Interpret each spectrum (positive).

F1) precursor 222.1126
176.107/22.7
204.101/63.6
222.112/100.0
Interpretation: Ion formula C12H16NO3+; adduct and structure open. Confidence 1.00. Elutes at 2.1 min.
Peak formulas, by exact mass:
- 222.112 precursor
- 204.101 C12H14NO2+ (H2O lost)
- 176.107 C11H14NO+ (CH2O2 lost)

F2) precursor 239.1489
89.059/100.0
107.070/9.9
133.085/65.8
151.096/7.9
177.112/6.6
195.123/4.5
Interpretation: Ion formula C10H23O6+; adduct and structure open. Likely class: Organooxygen compounds. May be an in-source fragment. Confidence 1.00. Elutes at 2.2 min.
Peak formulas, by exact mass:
- 195.123 C8H19O5+ (C2H4O lost)
- 177.112 C8H17O4+ (C2H6O2 lost)
- 151.096 C6H15O4+ (C4H8O2 lost)
- 133.085 C6H13O3+
- 107.070 C4H11O3+
- 89.059 C4H9O2+

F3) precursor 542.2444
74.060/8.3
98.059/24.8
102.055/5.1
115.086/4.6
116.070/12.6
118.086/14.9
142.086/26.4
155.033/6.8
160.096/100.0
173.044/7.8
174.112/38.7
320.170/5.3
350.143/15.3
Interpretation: Ion formula C22H40NO14+; adduct and structure open. Likely class: Organooxygen compounds. Confidence 0.97. Elutes at 2.2 min.
Peak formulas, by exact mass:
- 350.143 C14H24NO9+
- 320.170 C14H26NO7+
- 174.112 C8H16NO3+
- 173.044 C7H9O5+
- 160.096 C7H14NO3+
- 155.033 C7H7O4+
- 142.086 C7H12NO2+
- 118.086 C5H12NO2+
- 116.070 C5H10NO2+
- 102.055 C4H8NO2+
- 98.059 C5H8NO+
- 74.060 C3H8NO+

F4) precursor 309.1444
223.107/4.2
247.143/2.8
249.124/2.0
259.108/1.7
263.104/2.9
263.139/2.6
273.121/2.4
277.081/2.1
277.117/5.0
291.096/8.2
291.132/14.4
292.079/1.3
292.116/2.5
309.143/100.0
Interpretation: Ion formula C15H21N2O5+; adduct and structure open. Confidence 1.00. Elutes at 2.2 min.
Peak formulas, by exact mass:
- 309.143 precursor
- 292.116 C15H18NO5+ (NH3 lost)
- 291.132 C15H19N2O4+ (H2O lost)
- 277.117 C14H17N2O4+ (CH4O lost)
- 273.121 C15H17N2O3+ (2 H2O lost)
- 259.108 C14H15N2O3+ (CH6O2 lost)
- 247.143 C14H19N2O2+ (CH2O3 lost)
- 223.107 C11H15N2O3+ (C4H6O2 lost)

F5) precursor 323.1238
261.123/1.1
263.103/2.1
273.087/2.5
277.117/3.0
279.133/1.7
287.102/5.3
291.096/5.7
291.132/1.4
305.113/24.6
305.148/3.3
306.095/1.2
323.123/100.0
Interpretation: Ion formula C15H19N2O6+; adduct and structure open. Confidence 0.94. Elutes at 2.3 min.
Peak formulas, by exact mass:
- 323.123 precursor
- 306.095 C15H16NO6+ (NH3 lost)
- 305.113 C15H17N2O5+ (H2O lost)
- 291.096 C14H15N2O5+ (CH4O lost)
- 287.102 C15H15N2O4+ (2 H2O lost)
- 279.133 C14H19N2O4+ (CO2 lost)
- 277.117 C14H17N2O4+ (CH2O2 lost)
- 273.087 C14H13N2O4+ (CH6O2 lost)
- 263.103 C13H15N2O4+ (C2H4O2 lost)
- 261.123 C14H17N2O3+ (CH2O3 lost)

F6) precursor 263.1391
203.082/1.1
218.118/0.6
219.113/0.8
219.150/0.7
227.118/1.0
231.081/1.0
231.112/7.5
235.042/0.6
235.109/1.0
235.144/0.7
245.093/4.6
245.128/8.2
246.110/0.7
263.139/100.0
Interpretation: Ion formula C14H19N2O3+; adduct and structure open. Confidence 0.96. Elutes at 2.3 min.
Peak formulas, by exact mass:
- 263.139 precursor
- 245.128 C14H17N2O2+ (H2O lost)
- 235.144 C13H19N2O2+ (CO lost)
- 231.112 C13H15N2O2+ (CH4O lost)
- 219.113 C12H15N2O2+ (C2H4O lost)

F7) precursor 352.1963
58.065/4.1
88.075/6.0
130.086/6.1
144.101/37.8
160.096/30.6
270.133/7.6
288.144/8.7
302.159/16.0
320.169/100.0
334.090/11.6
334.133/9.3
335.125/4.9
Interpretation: Ion C15H30NO8+, likely [M+H]+ of C15H29NO8; structure open. Likely class: Organooxygen compounds. Confidence 0.93. Elutes at 2.3 min.
Peak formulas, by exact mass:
- 320.169 C14H26NO7+ (CH4O lost)
- 302.159 C14H24NO6+ (CH6O2 lost)
- 288.144 C13H22NO6+ (C2H8O2 lost)
- 270.133 C13H20NO5+ (C2H10O3 lost)
- 160.096 C7H14NO3+
- 144.101 C7H14NO2+
- 130.086 C6H12NO2+
- 88.075 C4H10NO+
- 58.065 C3H8N+

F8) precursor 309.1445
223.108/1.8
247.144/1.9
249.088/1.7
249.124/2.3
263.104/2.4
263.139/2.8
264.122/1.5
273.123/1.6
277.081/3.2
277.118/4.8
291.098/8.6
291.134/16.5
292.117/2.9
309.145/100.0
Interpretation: Ion formula C15H21N2O5+; adduct and structure open. Confidence 1.00. Elutes at 2.3 min.
Peak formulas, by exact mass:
- 309.145 precursor
- 292.117 C15H18NO5+ (NH3 lost)
- 291.134 C15H19N2O4+ (H2O lost)
- 277.118 C14H17N2O4+ (CH4O lost)
- 273.123 C15H17N2O3+ (2 H2O lost)
- 264.122 C14H18NO4+ (CH3NO lost)
- 223.108 C11H15N2O3+ (C4H6O2 lost)

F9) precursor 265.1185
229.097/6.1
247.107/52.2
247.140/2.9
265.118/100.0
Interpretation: Ion C13H17N2O4+, likely [M+H]+ of C13H16N2O4; structure open. Confidence 0.74. Elutes at 2.3 min.
Peak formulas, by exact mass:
- 265.118 precursor
- 247.107 C13H15N2O3+ (H2O lost)
- 229.097 C13H13N2O2+ (2 H2O lost)

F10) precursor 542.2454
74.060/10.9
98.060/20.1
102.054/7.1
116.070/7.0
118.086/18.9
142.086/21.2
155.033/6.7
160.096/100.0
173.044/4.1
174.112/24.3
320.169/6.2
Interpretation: Ion C22H40NO14+, likely [M+H]+ of C22H39NO14; structure open. Likely class: Organooxygen compounds. Confidence 0.97. Elutes at 2.3 min.
Peak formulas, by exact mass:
- 320.169 C14H26NO7+
- 174.112 C8H16NO3+
- 173.044 C7H9O5+
- 160.096 C7H14NO3+
- 155.033 C7H7O4+
- 142.086 C7H12NO2+
- 118.086 C5H12NO2+
- 116.070 C5H10NO2+
- 102.054 C4H8NO2+
- 98.060 C5H8NO+
- 74.060 C3H8NO+

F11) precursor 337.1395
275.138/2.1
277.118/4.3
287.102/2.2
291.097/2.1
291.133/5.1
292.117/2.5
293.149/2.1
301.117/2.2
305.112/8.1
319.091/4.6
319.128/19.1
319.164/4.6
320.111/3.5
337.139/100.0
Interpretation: Best ion formula, uncertain: C16H21N2O6+. Confidence 0.85. Elutes at 2.4 min.
Peak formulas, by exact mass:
- 337.139 precursor
- 320.111 C16H18NO6+ (NH3 lost)
- 319.128 C16H19N2O5+ (H2O lost)
- 305.112 C15H17N2O5+ (CH4O lost)
- 301.117 C16H17N2O4+ (2 H2O lost)
- 293.149 C15H21N2O4+ (CO2 lost)
- 292.117 C15H18NO5+ (CH3NO lost)
- 291.133 C15H19N2O4+ (CH2O2 lost)
- 291.097 C14H15N2O5+ (C2H6O lost)
- 287.102 C15H15N2O4+ (CH6O2 lost)
- 277.118 C14H17N2O4+ (C2H4O2 lost)
- 275.138 C15H19N2O3+ (CH2O3 lost)

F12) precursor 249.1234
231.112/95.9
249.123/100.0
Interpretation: Ion C13H17N2O3+, likely [M+H]+ of C13H16N2O3; structure open. Confidence 0.91. Elutes at 2.4 min.
Peak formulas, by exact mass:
- 249.123 precursor
- 231.112 C13H15N2O2+ (H2O lost)

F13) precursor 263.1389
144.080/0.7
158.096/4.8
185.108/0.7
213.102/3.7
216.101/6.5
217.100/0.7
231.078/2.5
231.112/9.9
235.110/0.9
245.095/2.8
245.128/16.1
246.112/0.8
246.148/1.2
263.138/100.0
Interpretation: Ion formula C14H19N2O3+; adduct and structure open. Confidence 1.00. Elutes at 2.5 min.
Peak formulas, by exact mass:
- 263.138 precursor
- 246.112 C14H16NO3+ (NH3 lost)
- 245.128 C14H17N2O2+ (H2O lost)
- 231.112 C13H15N2O2+ (CH4O lost)
- 216.101 C13H14NO2+ (CH5NO lost)
- 213.102 C13H13N2O+ (CH6O2 lost)
- 185.108 C12H13N2+ (C2H6O3 lost)
- 158.096 C11H12N+
- 144.080 C10H10N+

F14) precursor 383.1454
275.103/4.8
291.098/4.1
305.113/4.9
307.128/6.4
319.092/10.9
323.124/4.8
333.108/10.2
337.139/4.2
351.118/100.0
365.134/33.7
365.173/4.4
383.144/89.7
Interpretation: Ion C17H23N2O8+, likely [M+H]+ of C17H22N2O8; structure open. Confidence 0.92. Elutes at 2.5 min.
Peak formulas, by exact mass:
- 383.144 precursor
- 351.118 C16H19N2O7+ (CH4O lost)
- 319.092 C15H15N2O6+ (C2H8O2 lost)
- 307.128 C15H19N2O5+ (C2H4O3 lost)

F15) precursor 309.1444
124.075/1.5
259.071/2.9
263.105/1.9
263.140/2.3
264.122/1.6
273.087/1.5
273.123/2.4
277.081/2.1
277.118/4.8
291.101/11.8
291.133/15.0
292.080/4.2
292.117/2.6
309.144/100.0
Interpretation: Ion formula C15H21N2O5+; adduct and structure open. Confidence 1.00. Elutes at 2.5 min.
Peak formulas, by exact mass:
- 309.144 precursor
- 292.117 C15H18NO5+ (NH3 lost)
- 291.133 C15H19N2O4+ (H2O lost)
- 277.118 C14H17N2O4+ (CH4O lost)
- 273.123 C15H17N2O3+ (2 H2O lost)
- 264.122 C14H18NO4+ (CH3NO lost)
- 124.075 C7H10NO+

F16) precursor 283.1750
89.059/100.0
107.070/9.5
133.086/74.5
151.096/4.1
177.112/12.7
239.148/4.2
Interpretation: Level 2: Hexaethylene glycol | C12H26O7 | [M+H]+ | OCCOCCOCCOCCOCCOCCO. (Organooxygen compounds). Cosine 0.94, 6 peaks. Elutes at 2.6 min.
Peak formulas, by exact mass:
- 239.148 C10H23O6+ (C2H4O lost)
- 177.112 C8H17O4+
- 151.096 C6H15O4+
- 133.086 C6H13O3+
- 89.059 C4H9O2+

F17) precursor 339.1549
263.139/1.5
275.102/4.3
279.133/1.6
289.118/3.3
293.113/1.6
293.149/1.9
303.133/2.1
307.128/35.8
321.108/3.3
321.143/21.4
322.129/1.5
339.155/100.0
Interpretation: Ion C16H23N2O6+, likely [M+H]+ of C16H22N2O6; structure open. Confidence 0.70. Elutes at 2.7 min.
Peak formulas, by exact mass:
- 339.155 precursor
- 321.143 C16H21N2O5+ (H2O lost)
- 307.128 C15H19N2O5+ (CH4O lost)
- 303.133 C16H19N2O4+ (2 H2O lost)
- 293.149 C15H21N2O4+ (CH2O2 lost)
- 289.118 C15H17N2O4+ (CH6O2 lost)
- 279.133 C14H19N2O4+ (C2H4O2 lost)
- 275.102 C14H15N2O4+ (C2H8O2 lost)

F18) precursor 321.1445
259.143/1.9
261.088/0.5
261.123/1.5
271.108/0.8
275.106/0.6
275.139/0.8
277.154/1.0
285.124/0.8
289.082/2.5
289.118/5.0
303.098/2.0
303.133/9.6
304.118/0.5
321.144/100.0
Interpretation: Ion formula C16H21N2O5+; adduct and structure open. Confidence 1.00. Elutes at 2.7 min.
Peak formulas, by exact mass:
- 321.144 precursor
- 303.133 C16H19N2O4+ (H2O lost)
- 289.118 C15H17N2O4+ (CH4O lost)
- 277.154 C15H21N2O3+ (CO2 lost)
- 271.108 C15H15N2O3+ (CH6O2 lost)
- 261.123 C14H17N2O3+ (C2H4O2 lost)
- 259.143 C15H19N2O2+ (CH2O3 lost)

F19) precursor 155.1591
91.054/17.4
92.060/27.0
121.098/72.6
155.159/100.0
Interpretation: No confident match or formula. Elutes at 2.7 min.

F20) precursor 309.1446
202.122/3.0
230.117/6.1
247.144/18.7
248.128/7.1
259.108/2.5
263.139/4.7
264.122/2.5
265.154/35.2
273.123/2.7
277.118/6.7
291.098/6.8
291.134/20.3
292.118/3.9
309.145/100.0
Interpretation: Ion formula C15H21N2O5+; adduct and structure open. Confidence 1.00. Elutes at 2.7 min.
Peak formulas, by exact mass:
- 309.145 precursor
- 292.118 C15H18NO5+ (NH3 lost)
- 291.134 C15H19N2O4+ (H2O lost)
- 277.118 C14H17N2O4+ (CH4O lost)
- 273.123 C15H17N2O3+ (2 H2O lost)
- 265.154 C14H21N2O3+ (CO2 lost)
- 264.122 C14H18NO4+ (CH3NO lost)
- 259.108 C14H15N2O3+ (CH6O2 lost)
- 248.128 C14H18NO3+ (CH3NO2 lost)
- 247.144 C14H19N2O2+ (CH2O3 lost)
- 230.117 C14H16NO2+ (CH5NO3 lost)
- 202.122 C13H16NO+

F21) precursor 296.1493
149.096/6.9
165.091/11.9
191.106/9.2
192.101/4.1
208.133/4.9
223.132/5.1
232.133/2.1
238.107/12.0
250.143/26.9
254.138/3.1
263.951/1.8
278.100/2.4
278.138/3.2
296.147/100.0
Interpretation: Ion C15H22NO5+, likely [M+H]+ of C15H21NO5; structure open. Confidence 0.94. Elutes at 2.7 min.
Peak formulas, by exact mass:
- 296.147 precursor
- 278.138 C15H20NO4+ (H2O lost)
- 254.138 C13H20NO4+ (C2H2O lost)
- 250.143 C14H20NO3+ (CH2O2 lost)
- 238.107 C12H16NO4+ (C3H6O lost)
- 232.133 C14H18NO2+ (CH2O2 + H2O lost)
- 223.132 C13H19O3+ (C2H3NO2 lost)
- 208.133 C12H18NO2+ (C3H4O3 lost)
- 192.101 C11H14NO2+
- 191.106 C12H15O2+
- 165.091 C10H13O2+
- 149.096 C10H13O+

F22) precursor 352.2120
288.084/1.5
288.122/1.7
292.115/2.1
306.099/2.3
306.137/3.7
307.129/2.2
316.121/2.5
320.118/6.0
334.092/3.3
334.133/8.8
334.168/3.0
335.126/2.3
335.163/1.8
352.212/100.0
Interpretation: Not annotated. Elutes at 2.8 min.

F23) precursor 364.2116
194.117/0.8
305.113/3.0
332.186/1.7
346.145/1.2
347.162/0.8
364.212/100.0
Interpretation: Not annotated. Elutes at 2.8 min.

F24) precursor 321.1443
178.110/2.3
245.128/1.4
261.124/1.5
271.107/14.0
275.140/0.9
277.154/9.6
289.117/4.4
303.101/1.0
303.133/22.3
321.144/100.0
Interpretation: Ion formula C16H21N2O5+; adduct and structure open. Confidence 1.00. Elutes at 2.9 min.
Peak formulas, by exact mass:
- 321.144 precursor
- 303.133 C16H19N2O4+ (H2O lost)
- 289.117 C15H17N2O4+ (CH4O lost)
- 277.154 C15H21N2O3+ (CO2 lost)
- 271.107 C15H15N2O3+ (CH6O2 lost)
- 245.128 C14H17N2O2+ (C2H4O3 lost)
- 178.110 C10H14N2O+•

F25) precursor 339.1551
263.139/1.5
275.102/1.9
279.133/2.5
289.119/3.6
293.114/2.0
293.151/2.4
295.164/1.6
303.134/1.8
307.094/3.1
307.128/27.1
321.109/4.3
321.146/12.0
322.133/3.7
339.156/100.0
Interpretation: Unassigned. Elutes at 2.9 min.

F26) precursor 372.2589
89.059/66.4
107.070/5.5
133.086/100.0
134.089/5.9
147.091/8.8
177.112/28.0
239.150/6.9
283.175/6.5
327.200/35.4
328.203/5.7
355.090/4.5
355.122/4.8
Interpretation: Ion C16H38NO8+, likely [M+NH4]+ of C16H34O8; structure open. Likely class: Organooxygen compounds. Confidence 0.95. Elutes at 3.0 min.
Peak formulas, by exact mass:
- 327.200 C14H31O8+ (C2H7N lost)
- 283.175 C12H27O7+ (C4H11NO lost)
- 177.112 C8H17O4+
- 133.086 C6H13O3+
- 107.070 C4H11O3+
- 89.059 C4H9O2+
Structure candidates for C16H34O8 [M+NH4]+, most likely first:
- 0.30 CCOCCOCCOCCOCCOCCOCCOCCO
- 0.70 something else

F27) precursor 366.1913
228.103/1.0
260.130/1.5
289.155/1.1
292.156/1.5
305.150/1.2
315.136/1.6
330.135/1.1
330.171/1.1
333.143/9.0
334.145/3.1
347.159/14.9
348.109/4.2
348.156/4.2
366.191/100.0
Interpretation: No confident match or formula. Elutes at 3.1 min.

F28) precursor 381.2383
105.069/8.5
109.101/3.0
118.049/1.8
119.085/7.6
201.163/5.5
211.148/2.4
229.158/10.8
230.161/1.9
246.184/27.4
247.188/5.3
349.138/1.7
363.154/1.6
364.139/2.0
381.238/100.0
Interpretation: Best ion formula, uncertain: C20H33N2O5+. This ion alone may not settle the call. Confidence 0.54. Elutes at 3.2 min.
Peak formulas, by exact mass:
- 381.238 precursor
- 246.184 C16H24NO+
- 229.158 C16H21O+
- 201.163 C15H21+
- 119.085 C9H11+
- 118.049 C4H8NO3+
- 109.101 C8H13+
- 105.069 C8H9+

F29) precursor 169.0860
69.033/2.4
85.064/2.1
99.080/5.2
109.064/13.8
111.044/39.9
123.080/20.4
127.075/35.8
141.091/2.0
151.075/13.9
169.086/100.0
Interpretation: Ion C9H13O3+, likely [M+H]+ of C9H12O3; structure open. Confidence 0.90. Elutes at 3.2 min.
Peak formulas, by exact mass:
- 169.086 precursor
- 151.075 C9H11O2+ (H2O lost)
- 141.091 C8H13O2+ (CO lost)
- 127.075 C7H11O2+ (C2H2O lost)
- 123.080 C8H11O+ (CH2O2 lost)
- 111.044 C6H7O2+ (C3H6O lost)
- 109.064 C7H9O+ (C2H4O2 lost)
- 99.080 C6H11O+ (C3H2O2 lost)
- 85.064 C5H9O+ (C4H4O2 lost)
- 69.033 C4H5O+
Structure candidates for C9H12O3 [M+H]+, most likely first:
- 0.04 2-methyl-2-(2-oxopropyl)cyclopentane-1,3-dione, CC(=O)CC1(C)C(=O)CCC1=O
- 0.04 2-(3-oxobutyl)cyclopentane-1,3-dione, CC(=O)CCC1C(=O)CCC1=O
- 0.03 2-acetyl-5-methylcyclohexane-1,3-dione, CC(=O)C1C(=O)CC(C)CC1=O
- 0.89 something else

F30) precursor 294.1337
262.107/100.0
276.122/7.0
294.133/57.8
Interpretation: Ion C15H20NO5+, likely [M+H]+ of C15H19NO5; structure open. Confidence 0.90. Elutes at 3.3 min.
Peak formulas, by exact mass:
- 294.133 precursor
- 276.122 C15H18NO4+ (H2O lost)
- 262.107 C14H16NO4+ (CH4O lost)

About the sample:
Source given for the study: environmental samples
Acquired on: LTQ Orbitrap Elite
Study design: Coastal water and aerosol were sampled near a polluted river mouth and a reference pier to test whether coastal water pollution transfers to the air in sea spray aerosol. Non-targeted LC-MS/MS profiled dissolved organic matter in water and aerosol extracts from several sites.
Material: seawater or river water
Extract: PPL solid-phase extraction
Latitude and longitude as deposited: 32.87 N, 117.26 W
Method: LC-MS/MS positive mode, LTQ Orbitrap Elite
Setting: pier ocean water
Title: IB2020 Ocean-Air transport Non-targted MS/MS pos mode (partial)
